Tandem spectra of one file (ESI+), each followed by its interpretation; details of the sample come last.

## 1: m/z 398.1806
381.1544 67 C19H25O8+
363.1809 24
363.1436 100 C19H23O7+
345.1701 35
345.1329 48 C19H21O6+
335.1490 50 C18H23O6+
317.1383 60 C18H21O5+
299.1278 31 C18H19O4+
275.1277 19 C16H19O4+
271.1329 24 C17H19O3+
266.1068 79
257.1171 20 C16H17O3+
229.1223 21 C15H17O2+
182.0496 46
Annotation: C19H28NO8+; most likely C19H24O8 as [M+NH4]+. No structure assigned. Retention 5.4 min.

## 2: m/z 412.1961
395.1709 45 C20H27O8+
395.1325 34
377.1600 100 C20H25O7+
377.1212 35
359.1493 59 C20H23O6+
349.1652 32 C19H25O6+
349.1279 26 C18H21O7+
341.1384 23 C20H21O5+
331.1543 54 C19H23O5+
331.1173 22 C18H19O6+
313.1437 38 C19H21O4+
303.1595 19 C18H23O4+
285.1489 21 C18H21O3+
271.1334 22 C17H19O3+
Annotation: C20H30NO8+; most likely C20H26O8 as [M+NH4]+. No structure assigned. Retention 5.4 min.

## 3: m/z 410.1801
410.1857 30 precursor
393.1540 77 C20H25O8+
375.1816 28
375.1433 100 C20H23O7+
357.1703 34
357.1327 55 C20H21O6+
347.1491 57 C19H23O6+
329.1748 19
329.1382 60 C19H21O5+
311.1643 20
311.1277 28 C19H19O4+
301.1433 35 C18H21O4+
283.1329 27 C18H19O3+
241.1221 22 C16H17O2+
Annotation: C20H28NO8+; most likely C20H24O8 as [M+NH4]+. No structure assigned. Retention 5.4 min.

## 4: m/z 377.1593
377.1594 100 precursor
359.1497 59 C20H23O6+
341.1389 32 C20H21O5+
331.1550 29 C19H23O5+
313.1436 42 C19H21O4+
299.1284 18 C18H19O4+
295.1330 23 C19H19O3+
285.1487 27 C18H21O3+
271.1331 30 C17H19O3+
267.1380 23 C18H19O2+
253.1223 21 C17H17O2+
243.1378 18 C16H19O2+
229.1225 18 C15H17O2+
173.0960 18 C12H13O+
Annotation: The ion is C20H25O7+. Retention 5.4 min.

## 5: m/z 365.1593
365.1582 100 precursor
347.2396 54
347.1492 87 C19H23O6+
329.1378 59 C19H21O5+
319.1538 42 C18H23O5+
301.1432 74 C18H21O4+
287.1272 34
283.1324 41 C18H19O3+
259.1328 42 C16H19O3+
241.1223 44 C16H17O2+
213.1275 35 C15H17O+
204.1103 37
203.1063 53 C13H15O2+
161.0959 49 C11H13O+
Annotation: The ion is C19H25O7+. Retention 5.5 min.

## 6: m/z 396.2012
379.1764 42 C20H27O7+
379.1380 92
361.1652 100 C20H25O6+
361.1275 93
343.1541 62 C20H23O5+
343.1171 39
333.1701 35 C19H25O5+
333.1327 62 C18H21O6+
325.1434 27 C20H21O4+
315.1589 60 C19H23O4+
315.1226 47 C18H19O5+
301.1434 30 C18H21O4+
297.1484 35 C19H21O3+
287.1278 37 C17H19O4+
Annotation: C20H30NO7+; most likely C20H26O7 as [M+NH4]+. No structure assigned. Retention 5.5 min.

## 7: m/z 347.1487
347.1503 100 precursor
329.1774 33
329.1396 52 C19H21O5+
311.1647 19
311.1284 22 C19H19O4+
301.1442 42 C18H21O4+
287.1276 18 C17H19O4+
283.1689 20
283.1331 44 C18H19O3+
255.1379 26 C17H19O2+
241.1220 34 C16H17O2+
227.1066 21 C15H15O2+
213.1270 28 C15H17O+
199.1118 22 C14H15O+
Annotation: The ion is C19H23O6+. Retention 5.5 min.

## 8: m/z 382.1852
365.1604 75 C19H25O7+
365.1217 30
347.1494 100 C19H23O6+
347.1119 23
329.1753 23
329.1387 57 C19H21O5+
319.1548 39 C18H23O5+
319.1178 26 C17H19O6+
301.1437 56 C18H21O4+
283.1334 27 C18H19O3+
273.1488 26 C17H21O3+
257.1172 22 C16H17O3+
255.1385 25 C17H19O2+
241.1223 21 C16H17O2+
Annotation: C19H28NO7+; most likely C19H24O7 as [M+NH4]+. No structure assigned. Retention 5.5 min.

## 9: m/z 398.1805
381.1535 65
363.1815 32
363.1438 100 C19H23O7+
345.1707 32
345.1333 54 C19H21O6+
335.1485 54 C18H23O6+
321.1331 23 C17H21O6+
317.1749 20
317.1387 64 C18H21O5+
299.1283 29 C18H19O4+
289.1439 22 C17H21O4+
271.1335 24 C17H19O3+
257.1171 22 C16H17O3+
229.1225 23 C15H17O2+
Annotation: C19H28NO8+; most likely C19H24O8 as [M+NH4]+. No structure assigned. Retention 5.5 min.

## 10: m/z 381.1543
363.1403 17
345.1699 11
345.1329 13 C19H21O6+
335.1498 10 C18H23O6+
317.1385 18 C18H21O5+
299.1642 9
299.1278 12 C18H19O4+
257.1534 9 C17H21O2+
257.1172 10 C16H17O3+
229.1222 11 C15H17O2+
213.0753 29 C10H13O5+
195.0652 47 C10H11O4+
187.1115 10 C13H15O+
167.0703 100 C9H11O3+
Annotation: The ion is C19H25O8+. Retention 5.5 min.

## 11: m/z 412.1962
395.1706 41 C20H27O8+
395.1322 30
377.1599 100 C20H25O7+
377.1212 30
359.1492 66 C20H23O6+
349.1656 34 C19H25O6+
349.1276 28 C18H21O7+
341.1383 22 C20H21O5+
331.1541 54 C19H23O5+
317.1386 18 C18H21O5+
313.1436 43 C19H21O4+
285.1487 22 C18H21O3+
271.1329 22 C17H19O3+
243.1380 20 C16H19O2+
Annotation: C20H30NO8+; most likely C20H26O8 as [M+NH4]+. No structure assigned. Retention 5.5 min.

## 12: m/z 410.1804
410.1801 23 precursor
393.1531 91
375.1819 35
375.1437 100 C20H23O7+
357.1707 29
357.1331 46 C20H21O6+
347.1494 57 C19H23O6+
329.1754 24
329.1385 51 C19H21O5+
311.1280 29 C19H19O4+
301.1437 26 C18H21O4+
283.1332 26 C18H19O3+
255.1371 20
241.1225 19 C16H17O2+
Annotation: C20H28NO8+; most likely C20H24O8 as [M+NH4]+. No structure assigned. Retention 5.5 min.

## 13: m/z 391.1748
391.1759 92 precursor
373.1653 51 C21H25O6+
373.1267 33
355.1541 31 C21H23O5+
345.1708 23 C20H25O5+
345.1330 22 C19H21O6+
327.1593 35 C20H23O4+
327.1226 28 C19H19O5+
309.1487 25 C20H21O3+
299.1278 19 C18H19O4+
285.1490 22 C18H21O3+
239.1069 18 C16H15O2+
225.1274 19 C16H17O+
149.0234 100 C8H5O3+
Annotation: C21H27O7+; most likely C21H26O7 as [M+H]+. No structure assigned. Retention 5.5 min.

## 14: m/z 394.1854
394.1874 67 precursor
377.1604 98 C20H25O7+
377.1211 30
376.1833 31
376.1421 23
359.1494 100 C20H23O6+
359.1116 26
341.1387 49 C20H21O5+
331.1544 47 C19H23O5+
317.1384 23 C18H21O5+
313.1437 58 C19H21O4+
285.1488 30 C18H21O3+
271.1332 23 C17H19O3+
269.1537 23 C18H21O2+
Annotation: C20H28NO7+; most likely C20H24O7 as [M+NH4]+. No structure assigned. Retention 5.5 min.

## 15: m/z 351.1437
351.1433 100 precursor
333.1703 43
333.1337 65 C18H21O6+
315.1594 44
315.1231 34 C18H19O5+
305.1388 43 C17H21O5+
287.1639 47
287.1281 53 C17H19O4+
259.1333 35 C16H19O3+
245.1165 43
241.1223 31 C16H17O2+
227.1071 33 C15H15O2+
217.1224 35 C14H17O2+
203.1066 32 C13H15O2+
Annotation: C18H23O7+; most likely C18H22O7 as [M+H]+. No structure assigned. Retention 5.5 min.

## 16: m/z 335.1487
335.1494 100 precursor
317.1389 75 C18H21O5+
299.1643 25
299.1284 31 C18H19O4+
289.1442 48 C17H21O4+
275.1284 25 C16H19O4+
271.1333 58 C17H19O3+
257.1176 30 C16H17O3+
253.1220 27 C17H17O2+
243.1378 33 C16H19O2+
229.1224 42 C15H17O2+
201.1271 32 C14H17O+
187.1117 30 C13H15O+
173.0960 29 C12H13O+
Annotation: The ion is C18H23O6+. Retention 5.5 min.

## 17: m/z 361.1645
361.1664 100 precursor
343.1552 64 C20H23O5+
343.1183 29
325.1440 33 C20H21O4+
315.1599 41 C19H23O4+
315.1236 20 C18H19O5+
301.1441 18 C18H21O4+
297.1489 43 C19H21O3+
269.1540 20 C18H21O2+
269.1179 19 C17H17O3+
255.1373 28
241.1221 21 C16H17O2+
227.1062 19 C15H15O2+
213.1274 18 C15H17O+
Annotation: The ion is C20H25O6+. Retention 5.5 min.

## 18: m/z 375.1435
375.1434 100 precursor
357.1714 24
357.1344 39 C20H21O6+
339.1594 19
339.1226 17 C20H19O5+
329.1760 17
329.1385 29 C19H21O5+
315.1239 13 C18H19O5+
311.1643 22
311.1279 28 C19H19O4+
283.1332 20 C18H19O3+
269.1535 15 C18H21O2+
269.1173 21 C17H17O3+
241.1224 19 C16H17O2+
Annotation: The ion is C20H23O7+. Retention 5.5 min.

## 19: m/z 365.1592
365.1590 100 precursor
347.1490 87 C19H23O6+
329.1385 45 C19H21O5+
319.1544 48 C18H23O5+
301.1434 68 C18H21O4+
287.1281 32 C17H19O4+
283.1331 44 C18H19O3+
259.1331 51 C16H19O3+
255.1377 36 C17H19O2+
241.1223 41 C16H17O2+
217.0859 37 C13H13O3+
213.1273 32 C15H17O+
187.1115 29 C13H15O+
121.0650 41 C8H9O+
Annotation: The ion is C19H25O7+. Retention 5.5 min.

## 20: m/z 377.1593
377.1598 100 precursor
359.1498 66 C20H23O6+
341.1756 18
341.1386 30 C20H21O5+
331.1546 35 C19H23O5+
313.1439 40 C19H21O4+
299.1284 20 C18H19O4+
295.1333 24 C19H19O3+
285.1489 25 C18H21O3+
271.1334 27 C17H19O3+
267.1381 24 C18H19O2+
253.1224 24 C17H17O2+
229.1224 17 C15H17O2+
225.1275 27 C16H17O+
Annotation: The ion is C20H25O7+. Retention 5.6 min.

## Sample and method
Source given for the study: environmental samples
Mass spectrometer: Q Exactive
Preparation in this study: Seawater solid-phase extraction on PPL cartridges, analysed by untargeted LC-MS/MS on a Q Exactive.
Extract: PPL solid-phase extraction
Material: coastal sea water DOM
Dataset: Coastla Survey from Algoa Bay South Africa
